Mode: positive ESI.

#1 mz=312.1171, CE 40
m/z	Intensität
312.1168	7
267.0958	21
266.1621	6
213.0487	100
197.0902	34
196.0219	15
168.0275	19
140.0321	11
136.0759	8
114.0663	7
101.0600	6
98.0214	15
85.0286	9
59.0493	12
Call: Ion C11H19N3NaO6+, likely [M+Na]+ of C11H19N3O6; structure open.
Annotated peaks: 59.0493 C3H7O+; 85.0286 C4H5O2+; 98.0214 C2H5NNaO2+; 101.0600 C5H9O2+; 114.0663 C4H8N3O+ (C7H11NaO5 lost); 136.0759 C8H10NO+ (C3H9N2NaO5 lost); 140.0321 C4H7NNaO3+ (C7H12N2O3 lost); 168.0275 C5H7NNaO4+ (C6H12N2O2 lost); 196.0219 C6H7NNaO5+ (C5H12N2O lost); 197.0902 C7H14N2NaO3+ (C4H5NO3 lost); 213.0487 C6H10N2NaO5+ (C5H9NO lost); 267.0958 C10H16N2NaO5+ (CH3NO lost); 312.1168 C11H19N3NaO6+ (precursor)

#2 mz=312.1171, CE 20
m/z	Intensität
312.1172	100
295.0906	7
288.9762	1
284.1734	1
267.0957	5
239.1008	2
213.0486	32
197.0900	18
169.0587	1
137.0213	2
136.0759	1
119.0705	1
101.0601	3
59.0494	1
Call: Ion C11H19N3NaO6+, likely [M+Na]+ of C11H19N3O6; structure open.
Annotated peaks: 59.0494 C3H7O+; 101.0601 C5H9O2+; 137.0213 C5H6NaO3+ (C6H13N3O3 lost); 197.0900 C7H14N2NaO3+ (C4H5NO3 lost); 213.0486 C6H10N2NaO5+ (C5H9NO lost); 239.1008 C9H16N2NaO4+ (C2H3NO2 lost); 267.0957 C10H16N2NaO5+ (CH3NO lost); 295.0906 C11H16N2NaO6+ (NH3 lost); 312.1172 C11H19N3NaO6+ (precursor)

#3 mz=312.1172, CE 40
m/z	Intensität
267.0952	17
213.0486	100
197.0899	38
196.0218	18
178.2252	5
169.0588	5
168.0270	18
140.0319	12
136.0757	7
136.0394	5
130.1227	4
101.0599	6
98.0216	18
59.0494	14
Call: Ion C11H19N3NaO6+, likely [M+Na]+ of C11H19N3O6; structure open.
Annotated peaks: 59.0494 C3H7O+; 98.0216 C2H5NNaO2+; 101.0599 C5H9O2+; 130.1227 C7H16NO+ (C4H3N2NaO5 lost); 136.0394 C7H6NO2+ (C4H13N2NaO4 lost); 136.0757 C8H10NO+ (C3H9N2NaO5 lost); 140.0319 C4H7NNaO3+ (C7H12N2O3 lost); 168.0270 C5H7NNaO4+ (C6H12N2O2 lost); 169.0588 C5H10N2NaO3+ (C6H9NO3 lost); 196.0218 C6H7NNaO5+ (C5H12N2O lost); 197.0899 C7H14N2NaO3+ (C4H5NO3 lost); 213.0486 C6H10N2NaO5+ (C5H9NO lost); 267.0952 C10H16N2NaO5+ (CH3NO lost)

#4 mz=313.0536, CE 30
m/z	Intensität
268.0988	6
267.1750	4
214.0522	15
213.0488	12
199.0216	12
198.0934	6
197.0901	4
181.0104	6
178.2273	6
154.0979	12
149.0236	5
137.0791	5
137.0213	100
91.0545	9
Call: Ion C11H14NaO9+, likely [M+Na]+ of C11H14O9; structure open.
Annotated peaks: 91.0545 C7H7+; 137.0213 C5H6NaO3+ (C6H8O6 lost); 149.0236 C8H5O3+ (C3H9NaO6 lost); 181.0104 C6H6NaO5+ (C5H8O4 lost); 199.0216 C6H8NaO6+ (C5H6O3 lost)

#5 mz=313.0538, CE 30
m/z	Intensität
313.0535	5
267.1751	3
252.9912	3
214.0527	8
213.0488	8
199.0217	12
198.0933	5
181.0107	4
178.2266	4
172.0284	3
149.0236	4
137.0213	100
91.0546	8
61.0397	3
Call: Ion C11H14NaO9+, likely [M+Na]+ of C11H14O9; structure open.
Annotated peaks: 91.0546 C7H7+; 137.0213 C5H6NaO3+ (C6H8O6 lost); 181.0107 C6H6NaO5+ (C5H8O4 lost); 199.0217 C6H8NaO6+ (C5H6O3 lost); 313.0535 C11H14NaO9+ (precursor)

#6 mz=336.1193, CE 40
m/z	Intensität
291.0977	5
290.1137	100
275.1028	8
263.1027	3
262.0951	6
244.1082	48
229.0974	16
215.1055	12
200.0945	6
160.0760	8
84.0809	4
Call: Ion C15H18N3O6+, likely [M+H]+ of C15H17N3O6; structure open.
Annotated peaks: 160.0760 C10H10NO+ (C5H8N2O5 lost); 215.1055 C12H13N3O+•; 229.0974 C13H13N2O2+ (C2H5NO4 lost); 244.1082 C13H14N3O2+ (C2H4O4 lost); 275.1028 C14H15N2O4+ (CH3NO2 lost); 290.1137 C14H16N3O4+ (CH2O2 lost); 291.0977 C14H15N2O5+ (CH3NO lost)

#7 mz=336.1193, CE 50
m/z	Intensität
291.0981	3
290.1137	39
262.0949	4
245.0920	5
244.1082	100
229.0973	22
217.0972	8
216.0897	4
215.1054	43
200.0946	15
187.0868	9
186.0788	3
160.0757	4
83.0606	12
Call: Ion C15H18N3O6+, likely [M+H]+ of C15H17N3O6; structure open.
Annotated peaks: 83.0606 C4H7N2+; 187.0868 C11H11N2O+ (C4H7NO5 lost); 200.0946 C12H12N2O+•; 215.1054 C12H13N3O+•; 217.0972 C12H13N2O2+ (C3H5NO4 lost); 229.0973 C13H13N2O2+ (C2H5NO4 lost); 244.1082 C13H14N3O2+ (C2H4O4 lost); 245.0920 C13H13N2O3+ (C2H5NO3 lost); 290.1137 C14H16N3O4+ (CH2O2 lost)

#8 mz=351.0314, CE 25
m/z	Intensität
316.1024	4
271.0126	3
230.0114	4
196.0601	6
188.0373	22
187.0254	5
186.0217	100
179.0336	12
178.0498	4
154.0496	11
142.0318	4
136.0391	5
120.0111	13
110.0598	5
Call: Ion C11H15N2O7S2+, likely [M+H]+ of C11H14N2O7S2; structure open. Class: Carboxylic acids and derivatives.
Annotated peaks: 110.0598 C6H8NO+; 120.0111 C3H6NO2S+; 136.0391 C7H6NO2+; 142.0318 C6H8NOS+; 154.0496 C7H8NO3+ (C4H7NO4S2 lost); 179.0336 C9H7O4+ (C2H8N2O3S2 lost); 186.0217 C7H8NO3S+ (C4H7NO4S lost); 188.0373 C7H10NO3S+ (C4H5NO4S lost); 196.0601 C9H10NO4+ (C2H5NO3S2 lost); 230.0114 C8H8NO5S+ (C3H7NO2S lost)

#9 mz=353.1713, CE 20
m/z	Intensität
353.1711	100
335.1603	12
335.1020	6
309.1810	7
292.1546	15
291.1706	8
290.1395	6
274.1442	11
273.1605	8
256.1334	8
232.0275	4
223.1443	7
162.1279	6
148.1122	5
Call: Ion formula C17H25N2O6+; adduct and structure open.
Annotated peaks: 148.1122 C10H14N+; 162.1279 C11H16N+ (C6H9NO6 lost); 223.1443 C12H19N2O2+ (C5H6O4 lost); 256.1334 C16H18NO2+ (CH7NO4 lost); 273.1605 C16H21N2O2+ (CH4O4 lost); 274.1442 C16H20NO3+ (CH5NO3 lost); 290.1395 C16H20NO4+ (CH5NO2 lost); 291.1706 C16H23N2O3+ (CH2O3 lost); 292.1546 C16H22NO4+ (CH3NO2 lost); 309.1810 C16H25N2O4+ (CO2 lost); 335.1603 C17H23N2O5+ (H2O lost); 353.1711 C17H25N2O6+ (precursor)

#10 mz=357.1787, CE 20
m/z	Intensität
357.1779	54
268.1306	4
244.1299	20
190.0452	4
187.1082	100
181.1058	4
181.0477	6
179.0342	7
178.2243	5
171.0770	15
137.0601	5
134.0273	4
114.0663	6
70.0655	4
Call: Ion C15H25N4O6+, likely [M+H]+ of C15H24N4O6; structure open. Class: Polypeptides.
Annotated peaks: 114.0663 C4H8N3O+; 137.0601 C8H9O2+; 171.0770 C7H11N2O3+ (C8H14N2O3 lost); 179.0342 C9H7O4+ (C6H18N4O2 lost); 187.1082 C8H15N2O3+ (C7H10N2O3 lost); 244.1299 C10H18N3O4+ (C5H7NO2 lost); 357.1779 C15H25N4O6+ (precursor)

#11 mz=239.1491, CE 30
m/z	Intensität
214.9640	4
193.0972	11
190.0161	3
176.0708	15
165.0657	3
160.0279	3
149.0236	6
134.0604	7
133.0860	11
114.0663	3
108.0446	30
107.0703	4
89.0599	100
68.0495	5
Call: Ion C10H23O6+, likely [M+H]+ of C10H22O6; structure open.
Chance of each structure for C10H22O6 [M+H]+: 0.43 pentaethylene glycol, OCCOCCOCCOCCOCCO; 0.57 something else
Annotated peaks: 89.0599 C4H9O2+ (C6H14O4 lost); 133.0860 C6H13O3+ (C4H10O3 lost)

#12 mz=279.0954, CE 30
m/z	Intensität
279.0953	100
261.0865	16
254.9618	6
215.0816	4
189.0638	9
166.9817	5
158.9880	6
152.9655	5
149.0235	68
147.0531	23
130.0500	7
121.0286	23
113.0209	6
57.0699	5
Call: Ion C11H16N2NaO5+, likely [M+Na]+ of C11H16N2O5; structure open.
Chance of each structure for C11H16N2O5 [M+Na]+: 0.32 1-(beta-Ribofuranosyl)-1,4-dihydronicotinamide, NC(=O)C1=CN(C2OC(CO)C(O)C2O)C=CC1; 0.08 O=C(NC1OC(CO)C(O)C1O)C1C=CC=NC1; 0.06 C=C1NC(=O)C(C)=CN1C1OC(CO)C(O)C1O; 0.54 something else
Annotated peaks: 57.0699 C4H9+; 113.0209 C3H6NaO3+ (C8H10N2O2 lost); 121.0286 C7H5O2+ (C4H11N2NaO3 lost); 130.0500 C5H8NO3+ (C6H8NNaO2 lost); 147.0531 C6H8N2NaO+ (C5H8O4 lost); 149.0235 C8H5O3+ (C3H11N2NaO2 lost); 189.0638 C8H10N2NaO2+ (C3H6O3 lost); 279.0953 C11H16N2NaO5+ (precursor)

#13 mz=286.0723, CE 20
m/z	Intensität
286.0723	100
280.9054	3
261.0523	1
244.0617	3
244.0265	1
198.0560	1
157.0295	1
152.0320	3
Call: Ion C10H17NNaO5S+, likely [M+Na]+ of C10H17NO5S; structure open. Class: Carboxylic acids and derivatives.
Chance of each structure for C10H17NO5S [M+Na]+: 0.24 5-(2-acetamido-2-carboxyethyl)sulfanylpentanoic acid, CC(=O)NC(CSCCCCC(=O)O)C(=O)O; 0.76 something else
Annotated peaks: 152.0320 C5H7NNaO3+ (C5H10O2S lost); 157.0295 C5H10NaO2S+ (C5H7NO3 lost); 198.0560 C7H13NNaO2S+ (C3H4O3 lost); 244.0617 C8H15NNaO4S+ (C2H2O lost); 286.0723 C10H17NNaO5S+ (precursor)

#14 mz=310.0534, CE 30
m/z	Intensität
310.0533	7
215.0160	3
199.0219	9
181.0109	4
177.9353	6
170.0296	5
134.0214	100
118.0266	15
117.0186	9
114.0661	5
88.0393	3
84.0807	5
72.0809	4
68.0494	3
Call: Ion C11H13NNaO8+, likely [M+Na]+ of C11H13NO8; structure open. Class: Organooxygen compounds.
Annotated peaks: 84.0807 C5H10N+; 117.0186 C4H5O4+ (C7H8NNaO4 lost); 118.0266 C5H5NNaO+ (C6H8O7 lost); 134.0214 C5H5NNaO2+ (C6H8O6 lost); 170.0296 C3H8NO7+ (C8H5NaO lost); 199.0219 C6H8NaO6+ (C5H5NO2 lost); 310.0533 C11H13NNaO8+ (precursor)

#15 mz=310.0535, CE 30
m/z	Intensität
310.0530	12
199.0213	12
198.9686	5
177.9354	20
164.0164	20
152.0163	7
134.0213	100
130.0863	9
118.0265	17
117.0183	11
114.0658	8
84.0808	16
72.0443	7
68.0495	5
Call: Ion C11H13NNaO8+, likely [M+Na]+ of C11H13NO8; structure open. Class: Organooxygen compounds.
Annotated peaks: 68.0495 C4H6N+; 72.0443 C3H6NO+; 84.0808 C5H10N+; 117.0183 C4H5O4+ (C7H8NNaO4 lost); 118.0265 C5H5NNaO+ (C6H8O7 lost); 134.0213 C5H5NNaO2+ (C6H8O6 lost); 164.0164 C2H7NNaO6+ (C9H6O2 lost); 199.0213 C6H8NaO6+ (C5H5NO2 lost); 310.0530 C11H13NNaO8+ (precursor)

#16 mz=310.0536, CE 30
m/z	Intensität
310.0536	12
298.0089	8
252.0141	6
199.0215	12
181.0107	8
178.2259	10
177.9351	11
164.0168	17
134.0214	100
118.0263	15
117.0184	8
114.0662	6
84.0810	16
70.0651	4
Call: Ion C11H13NNaO8+, likely [M+Na]+ of C11H13NO8; structure open. Class: Organooxygen compounds.
Annotated peaks: 70.0651 C4H8N+; 84.0810 C5H10N+; 117.0184 C4H5O4+ (C7H8NNaO4 lost); 118.0263 C5H5NNaO+ (C6H8O7 lost); 134.0214 C5H5NNaO2+ (C6H8O6 lost); 164.0168 C2H7NNaO6+ (C9H6O2 lost); 181.0107 C6H6NaO5+ (C5H7NO3 lost); 199.0215 C6H8NaO6+ (C5H5NO2 lost); 310.0536 C11H13NNaO8+ (precursor)

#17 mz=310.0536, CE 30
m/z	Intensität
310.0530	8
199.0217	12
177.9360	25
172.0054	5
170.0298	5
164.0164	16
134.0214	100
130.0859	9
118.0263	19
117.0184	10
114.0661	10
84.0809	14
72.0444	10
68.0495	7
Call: Ion C11H13NNaO8+, likely [M+Na]+ of C11H13NO8; structure open. Class: Organooxygen compounds.
Annotated peaks: 68.0495 C4H6N+; 72.0444 C3H6NO+; 84.0809 C5H10N+; 117.0184 C4H5O4+ (C7H8NNaO4 lost); 118.0263 C5H5NNaO+ (C6H8O7 lost); 134.0214 C5H5NNaO2+ (C6H8O6 lost); 164.0164 C2H7NNaO6+ (C9H6O2 lost); 170.0298 C3H8NO7+ (C8H5NaO lost); 199.0217 C6H8NaO6+ (C5H5NO2 lost); 310.0530 C11H13NNaO8+ (precursor)

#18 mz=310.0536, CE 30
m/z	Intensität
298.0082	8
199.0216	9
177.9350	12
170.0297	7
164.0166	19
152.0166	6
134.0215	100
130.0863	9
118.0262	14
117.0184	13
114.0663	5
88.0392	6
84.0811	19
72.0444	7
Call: Ion C11H13NNaO8+, likely [M+Na]+ of C11H13NO8; structure open. Class: Organooxygen compounds.
Annotated peaks: 72.0444 C3H6NO+; 84.0811 C5H10N+; 88.0392 C3H6NO2+; 117.0184 C4H5O4+ (C7H8NNaO4 lost); 118.0262 C5H5NNaO+ (C6H8O7 lost); 134.0215 C5H5NNaO2+ (C6H8O6 lost); 164.0166 C2H7NNaO6+ (C9H6O2 lost); 170.0297 C3H8NO7+ (C8H5NaO lost); 199.0216 C6H8NaO6+ (C5H5NO2 lost)

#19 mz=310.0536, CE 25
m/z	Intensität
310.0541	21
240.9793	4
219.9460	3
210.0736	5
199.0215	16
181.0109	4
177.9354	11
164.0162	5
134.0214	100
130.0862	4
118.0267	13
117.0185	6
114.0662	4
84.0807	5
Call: Ion C11H13NNaO8+, likely [M+Na]+ of C11H13NO8; structure open. Class: Organooxygen compounds.
Annotated peaks: 84.0807 C5H10N+; 117.0185 C4H5O4+ (C7H8NNaO4 lost); 118.0267 C5H5NNaO+ (C6H8O7 lost); 134.0214 C5H5NNaO2+ (C6H8O6 lost); 164.0162 C2H7NNaO6+ (C9H6O2 lost); 181.0109 C6H6NaO5+ (C5H7NO3 lost); 199.0215 C6H8NaO6+ (C5H5NO2 lost); 210.0736 C8H13NNaO4+ (C3O4 lost); 310.0541 C11H13NNaO8+ (precursor)

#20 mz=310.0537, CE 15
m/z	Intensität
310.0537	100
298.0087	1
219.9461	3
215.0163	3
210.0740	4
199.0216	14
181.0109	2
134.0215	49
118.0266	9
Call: Ion C11H13NNaO8+, likely [M+Na]+ of C11H13NO8; structure open. Class: Organooxygen compounds.
Chance of each structure for C11H13NO8 [M+Na]+: 0.11 O=C(O)C1OC(On2ccccc2=O)C(O)C(O)C1O (in silico); 0.89 something else
Annotated peaks: 118.0266 C5H5NNaO+ (C6H8O7 lost); 134.0215 C5H5NNaO2+ (C6H8O6 lost); 181.0109 C6H6NaO5+ (C5H7NO3 lost); 199.0216 C6H8NaO6+ (C5H5NO2 lost); 210.0740 C8H13NNaO4+ (C3O4 lost); 215.0163 C6H8NaO7+ (C5H5NO lost); 310.0537 C11H13NNaO8+ (precursor)

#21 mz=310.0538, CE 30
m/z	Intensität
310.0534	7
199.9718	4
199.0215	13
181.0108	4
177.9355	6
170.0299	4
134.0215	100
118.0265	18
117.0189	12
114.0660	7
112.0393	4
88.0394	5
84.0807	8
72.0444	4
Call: Ion C11H13NNaO8+, likely [M+Na]+ of C11H13NO8; structure open. Class: Organooxygen compounds.
Annotated peaks: 84.0807 C5H10N+; 88.0394 C3H6NO2+; 112.0393 C5H6NO2+ (C6H7NaO6 lost); 117.0189 C4H5O4+ (C7H8NNaO4 lost); 118.0265 C5H5NNaO+ (C6H8O7 lost); 134.0215 C5H5NNaO2+ (C6H8O6 lost); 181.0108 C6H6NaO5+ (C5H7NO3 lost); 199.0215 C6H8NaO6+ (C5H5NO2 lost); 310.0534 C11H13NNaO8+ (precursor)

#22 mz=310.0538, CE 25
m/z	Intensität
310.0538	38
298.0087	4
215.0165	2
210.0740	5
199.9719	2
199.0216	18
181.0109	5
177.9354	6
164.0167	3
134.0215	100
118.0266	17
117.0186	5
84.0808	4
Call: Ion C11H13NNaO8+, likely [M+Na]+ of C11H13NO8; structure open. Class: Organooxygen compounds.
Chance of each structure for C11H13NO8 [M+Na]+: 0.11 O=C(O)C1OC(On2ccccc2=O)C(O)C(O)C1O (in silico); 0.89 something else
Annotated peaks: 117.0186 C4H5O4+ (C7H8NNaO4 lost); 118.0266 C5H5NNaO+ (C6H8O7 lost); 134.0215 C5H5NNaO2+ (C6H8O6 lost); 181.0109 C6H6NaO5+ (C5H7NO3 lost); 199.0216 C6H8NaO6+ (C5H5NO2 lost); 210.0740 C8H13NNaO4+ (C3O4 lost); 310.0538 C11H13NNaO8+ (precursor)

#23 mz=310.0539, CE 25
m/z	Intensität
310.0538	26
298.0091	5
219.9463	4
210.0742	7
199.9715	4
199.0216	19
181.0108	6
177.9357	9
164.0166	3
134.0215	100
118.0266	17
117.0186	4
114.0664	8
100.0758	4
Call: Ion C11H13NNaO8+, likely [M+Na]+ of C11H13NO8; structure open. Class: Organooxygen compounds.
Annotated peaks: 100.0758 C5H10NO+; 117.0186 C4H5O4+ (C7H8NNaO4 lost); 118.0266 C5H5NNaO+ (C6H8O7 lost); 134.0215 C5H5NNaO2+ (C6H8O6 lost); 181.0108 C6H6NaO5+ (C5H7NO3 lost); 199.0216 C6H8NaO6+ (C5H5NO2 lost); 210.0742 C8H13NNaO4+ (C3O4 lost); 310.0538 C11H13NNaO8+ (precursor)

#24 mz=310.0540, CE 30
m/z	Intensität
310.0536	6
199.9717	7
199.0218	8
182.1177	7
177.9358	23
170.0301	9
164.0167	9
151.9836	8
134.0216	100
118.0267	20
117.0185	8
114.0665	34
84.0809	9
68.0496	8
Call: Ion C11H13NNaO8+, likely [M+Na]+ of C11H13NO8; structure open. Class: Organooxygen compounds.
Annotated peaks: 68.0496 C4H6N+; 84.0809 C5H10N+; 117.0185 C4H5O4+ (C7H8NNaO4 lost); 118.0267 C5H5NNaO+ (C6H8O7 lost); 134.0216 C5H5NNaO2+ (C6H8O6 lost); 151.9836 C2H2NO7+ (C9H11NaO lost); 164.0167 C2H7NNaO6+ (C9H6O2 lost); 170.0301 C3H8NO7+ (C8H5NaO lost); 199.0218 C6H8NaO6+ (C5H5NO2 lost); 310.0536 C11H13NNaO8+ (precursor)

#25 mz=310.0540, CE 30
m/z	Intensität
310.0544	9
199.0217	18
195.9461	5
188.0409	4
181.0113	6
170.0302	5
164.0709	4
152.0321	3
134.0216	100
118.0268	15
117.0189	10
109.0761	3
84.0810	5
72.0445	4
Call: Ion C11H13NNaO8+, likely [M+Na]+ of C11H13NO8; structure open. Class: Organooxygen compounds.
Annotated peaks: 84.0810 C5H10N+; 117.0189 C4H5O4+ (C7H8NNaO4 lost); 118.0268 C5H5NNaO+ (C6H8O7 lost); 134.0216 C5H5NNaO2+ (C6H8O6 lost); 170.0302 C3H8NO7+ (C8H5NaO lost); 181.0113 C6H6NaO5+ (C5H7NO3 lost); 199.0217 C6H8NaO6+ (C5H5NO2 lost); 310.0544 C11H13NNaO8+ (precursor)

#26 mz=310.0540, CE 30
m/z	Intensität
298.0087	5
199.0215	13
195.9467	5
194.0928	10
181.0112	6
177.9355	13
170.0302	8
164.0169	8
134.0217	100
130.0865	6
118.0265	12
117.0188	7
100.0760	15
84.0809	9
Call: Ion C11H13NNaO8+, likely [M+Na]+ of C11H13NO8; structure open. Class: Organooxygen compounds.
Annotated peaks: 84.0809 C5H10N+; 100.0760 C5H10NO+; 117.0188 C4H5O4+ (C7H8NNaO4 lost); 118.0265 C5H5NNaO+ (C6H8O7 lost); 134.0217 C5H5NNaO2+ (C6H8O6 lost); 164.0169 C2H7NNaO6+ (C9H6O2 lost); 170.0302 C3H8NO7+ (C8H5NaO lost); 181.0112 C6H6NaO5+ (C5H7NO3 lost); 199.0215 C6H8NaO6+ (C5H5NO2 lost)

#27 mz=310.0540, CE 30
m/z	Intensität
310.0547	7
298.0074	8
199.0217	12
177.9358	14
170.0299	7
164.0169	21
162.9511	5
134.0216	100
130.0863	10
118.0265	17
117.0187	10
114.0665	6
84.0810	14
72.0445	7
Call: Ion C11H13NNaO8+, likely [M+Na]+ of C11H13NO8; structure open. Class: Organooxygen compounds.
Annotated peaks: 72.0445 C3H6NO+; 84.0810 C5H10N+; 117.0187 C4H5O4+ (C7H8NNaO4 lost); 118.0265 C5H5NNaO+ (C6H8O7 lost); 134.0216 C5H5NNaO2+ (C6H8O6 lost); 164.0169 C2H7NNaO6+ (C9H6O2 lost); 170.0299 C3H8NO7+ (C8H5NaO lost); 199.0217 C6H8NaO6+ (C5H5NO2 lost); 310.0547 C11H13NNaO8+ (precursor)

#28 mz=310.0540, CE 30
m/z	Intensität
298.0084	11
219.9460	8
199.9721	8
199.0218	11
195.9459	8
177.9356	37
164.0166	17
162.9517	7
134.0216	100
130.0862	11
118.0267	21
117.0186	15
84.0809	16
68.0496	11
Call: Ion C11H13NNaO8+, likely [M+Na]+ of C11H13NO8; structure open. Class: Organooxygen compounds.
Annotated peaks: 68.0496 C4H6N+; 84.0809 C5H10N+; 117.0186 C4H5O4+ (C7H8NNaO4 lost); 118.0267 C5H5NNaO+ (C6H8O7 lost); 134.0216 C5H5NNaO2+ (C6H8O6 lost); 164.0166 C2H7NNaO6+ (C9H6O2 lost); 199.0218 C6H8NaO6+ (C5H5NO2 lost)

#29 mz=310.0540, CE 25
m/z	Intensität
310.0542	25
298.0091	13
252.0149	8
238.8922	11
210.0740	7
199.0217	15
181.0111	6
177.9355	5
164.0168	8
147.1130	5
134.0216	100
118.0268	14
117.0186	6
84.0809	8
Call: Ion C11H13NNaO8+, likely [M+Na]+ of C11H13NO8; structure open. Class: Organooxygen compounds.
Annotated peaks: 84.0809 C5H10N+; 117.0186 C4H5O4+ (C7H8NNaO4 lost); 118.0268 C5H5NNaO+ (C6H8O7 lost); 134.0216 C5H5NNaO2+ (C6H8O6 lost); 164.0168 C2H7NNaO6+ (C9H6O2 lost); 181.0111 C6H6NaO5+ (C5H7NO3 lost); 199.0217 C6H8NaO6+ (C5H5NO2 lost); 210.0740 C8H13NNaO4+ (C3O4 lost); 310.0542 C11H13NNaO8+ (precursor)

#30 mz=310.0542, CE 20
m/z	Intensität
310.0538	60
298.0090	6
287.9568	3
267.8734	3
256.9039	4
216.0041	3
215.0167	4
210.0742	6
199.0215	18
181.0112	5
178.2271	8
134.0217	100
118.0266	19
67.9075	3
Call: Ion C11H13NNaO8+, likely [M+Na]+ of C11H13NO8; structure open. Class: Organooxygen compounds.
Chance of each structure for C11H13NO8 [M+Na]+: 0.11 O=C(O)C1OC(On2ccccc2=O)C(O)C(O)C1O (in silico); 0.89 something else
Annotated peaks: 118.0266 C5H5NNaO+ (C6H8O7 lost); 134.0217 C5H5NNaO2+ (C6H8O6 lost); 181.0112 C6H6NaO5+ (C5H7NO3 lost); 199.0215 C6H8NaO6+ (C5H5NO2 lost); 210.0742 C8H13NNaO4+ (C3O4 lost); 310.0538 C11H13NNaO8+ (precursor)

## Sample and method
Organism listed for the study: Homo sapiens
Dataset: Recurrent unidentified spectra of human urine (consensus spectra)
